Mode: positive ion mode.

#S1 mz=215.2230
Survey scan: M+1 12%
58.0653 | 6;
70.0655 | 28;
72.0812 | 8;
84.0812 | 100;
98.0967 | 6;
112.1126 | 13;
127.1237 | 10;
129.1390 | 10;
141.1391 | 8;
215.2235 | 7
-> Fragment formulas: 112.1126 C7H14N+, 84.0812 C5H10N+, 70.0655 C4H8N+. Level 3: related to the [M+H]+ ion of N1-acetylspermine, CC(=O)NCCCNCCCCNCCCN, with -CH2O (-30.0106 Da). Ion C11H27N4+, neutral C11H26N4. The formula is firmer than the structure. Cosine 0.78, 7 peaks. RT = 5.4 min Collision energy 35.

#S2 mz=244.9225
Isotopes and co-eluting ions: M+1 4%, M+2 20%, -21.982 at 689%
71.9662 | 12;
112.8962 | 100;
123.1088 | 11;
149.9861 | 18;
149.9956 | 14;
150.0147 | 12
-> Not annotated. RT = 5.4 min Collision energy 35.

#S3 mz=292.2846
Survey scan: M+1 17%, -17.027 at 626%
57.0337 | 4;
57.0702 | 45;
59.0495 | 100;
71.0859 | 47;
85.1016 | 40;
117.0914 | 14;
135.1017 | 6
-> Fragments: 85.1016 C6H13+, 71.0859 C5H11+, 59.0495 C3H7O+, 57.0702 C4H9+. Likely formula C16H34O3 ([M+NH4]+, ion C16H38NO3+). (p = 0.95). RT = 5.5 min Collision energy 35.

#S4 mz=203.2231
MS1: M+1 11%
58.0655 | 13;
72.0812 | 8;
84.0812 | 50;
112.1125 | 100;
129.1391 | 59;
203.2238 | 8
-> Assigned ions: 129.1391 C7H17N2+, 84.0812 C5H10N+, 58.0655 C3H8N+. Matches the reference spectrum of Spermine. Formula C10H26N4, ion [M+H]+, structure NCCCNCCCCNCCCN. (Organic nitrogen compounds / Organonitrogen compounds). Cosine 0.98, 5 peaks. RT = 5.4 min Collision energy 35.

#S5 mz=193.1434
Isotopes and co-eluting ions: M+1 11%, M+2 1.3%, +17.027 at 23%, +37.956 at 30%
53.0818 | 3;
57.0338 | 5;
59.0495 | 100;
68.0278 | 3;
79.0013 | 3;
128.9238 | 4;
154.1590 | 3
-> Peaks explained: 59.0495 C3H7O+, 57.0338 C3H5O+. Ion formula C9H21O4+; adduct and structure open. (p = 0.94). RT = 5.5 min Collision energy 35.
Chance of each structure for C9H20O4 [M+H]+: 2-[2-(2-hydroxypropoxy)propoxy]propan-1-ol, CC(O)COC(C)COC(C)CO 0.26; 3-[3-(3-hydroxypropoxy)propoxy]propan-1-ol, OCCCOCCCOCCCO 0.11; CC(CO)OCCCOCCCO (in silico) 0.04; other 0.59

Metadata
Organism: Vibrio cholerae
Acquired on: Thermo Fusion Orbitrap
Material: bacterial cells
Genotype: wild type
Strain: N16961 background
Method: hilic pos
Sample: sample source: Bacterial origin
Dataset: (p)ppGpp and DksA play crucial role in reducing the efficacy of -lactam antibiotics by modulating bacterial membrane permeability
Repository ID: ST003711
